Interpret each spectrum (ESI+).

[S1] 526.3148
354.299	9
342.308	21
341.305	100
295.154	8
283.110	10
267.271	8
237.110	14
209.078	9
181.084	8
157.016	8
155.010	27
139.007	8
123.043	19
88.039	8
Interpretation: Ion formula C24H49NO9P+; adduct and structure open. Likely class: Glycerophospholipids. Estimated probability 0.99. Eluted at 7.0 min.
Peaks: m/z 88.039 C3H6NO2+; m/z 155.010 C3H8O5P+; m/z 283.110 C14H20O4P+; m/z 341.305 C21H41O3+

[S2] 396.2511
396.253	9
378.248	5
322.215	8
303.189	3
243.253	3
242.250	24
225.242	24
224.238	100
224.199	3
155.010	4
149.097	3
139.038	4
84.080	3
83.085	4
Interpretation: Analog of LPE O-16:1; mass difference -42.0470, -C3H6. (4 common, 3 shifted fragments) Formula C18H38NO6P, [M+H]+. The scaffold is a hypothesis. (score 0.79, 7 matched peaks). Eluted at 5.6 min.
Peaks: m/z 83.085 C6H11+; m/z 155.010 C3H8O5P+; m/z 224.238 C15H30N+; m/z 242.250 C15H32NO+; m/z 322.215 C15H33NO4P+; m/z 396.253 C18H39NO6P+ (precursor)

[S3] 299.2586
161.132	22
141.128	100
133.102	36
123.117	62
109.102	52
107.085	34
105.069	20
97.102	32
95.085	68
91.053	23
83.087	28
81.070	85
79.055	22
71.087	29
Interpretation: Ion formula C18H35O3+; adduct and structure open. Likely class: Fatty Acyls. Estimated probability 1.00. Eluted at 7.2 min.
Peaks: m/z 79.055 C6H7+; m/z 81.070 C6H9+; m/z 83.087 C6H11+; m/z 91.053 C7H7+; m/z 95.085 C7H11+; m/z 97.102 C7H13+; m/z 105.069 C8H9+; m/z 107.085 C8H11+; m/z 109.102 C8H13+; m/z 123.117 C9H15+; m/z 133.102 C10H13+; m/z 141.128 C9H17O+; m/z 161.132 C12H17+

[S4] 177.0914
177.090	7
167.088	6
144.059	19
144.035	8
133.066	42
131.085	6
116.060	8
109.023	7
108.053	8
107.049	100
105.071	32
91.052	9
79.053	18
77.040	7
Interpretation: Ion formula C11H13O2+; adduct and structure open. Estimated probability 1.00. Eluted at 3.9 min.
Peaks: m/z 77.040 C6H5+; m/z 79.053 C6H7+; m/z 105.071 C8H9+; m/z 107.049 C7H7O+; m/z 131.085 C10H11+; m/z 133.066 C9H9O+; m/z 177.090 C11H13O2+ (precursor)

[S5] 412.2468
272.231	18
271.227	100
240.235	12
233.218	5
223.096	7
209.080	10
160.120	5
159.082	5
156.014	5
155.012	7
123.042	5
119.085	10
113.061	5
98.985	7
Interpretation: LPE 13:0, C18H38NO7P, [M+H]+; lysophosphatidylethanolamine by its class-specific fragments. The spectrum gives chain length, not branching or attachment site. Eluted at 5.5 min.
Peaks: m/z 98.985 H4O4P+; m/z 119.085 C9H11+; m/z 223.096 C12H15O4+; m/z 271.227 C16H31O3+

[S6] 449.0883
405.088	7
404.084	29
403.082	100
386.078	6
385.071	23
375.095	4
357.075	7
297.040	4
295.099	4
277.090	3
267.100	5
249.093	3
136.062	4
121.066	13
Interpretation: Likely formula C24H16O9 ([M+H]+, ion C24H17O9+). Estimated probability 0.95. Eluted at 4.1 min.
Peaks: m/z 297.040 C16H9O6+; m/z 357.075 C22H13O5+; m/z 385.071 C23H13O6+; m/z 403.082 C23H15O7+
Ranked candidates for C24H16O9 [M+H]+: CC(C(=O)O)c1c(O)cc2c(c1C(=O)O)C1(OC(=O)c3ccccc31)c1ccc(O)cc1O2, p=0.04; 11-O-Demethyl-6-deoxypradinone I, Cc1cc2c(c(O)c1C(=O)O)-c1c(cc3c(c1O)C(=O)c1cc(O)cc(O)c1C3=O)CC2O, p=0.04; CC(C(=O)O)c1ccc2c(c1C(=O)O)C(=O)OC21c2ccc(O)cc2Oc2cc(O)ccc21, p=0.04; something else, p=0.88

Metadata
Organism or sample type: Rhinoceros unicornis
Mass spectrometer: maXis
Study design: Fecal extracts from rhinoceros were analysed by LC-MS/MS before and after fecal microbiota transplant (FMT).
Material: feces
Method: maXis C18 UHPLC positive
Extract: methanol
Dataset: SD Zoo - Rhino FMT - Maxis
Keywords: Rhino, fecal
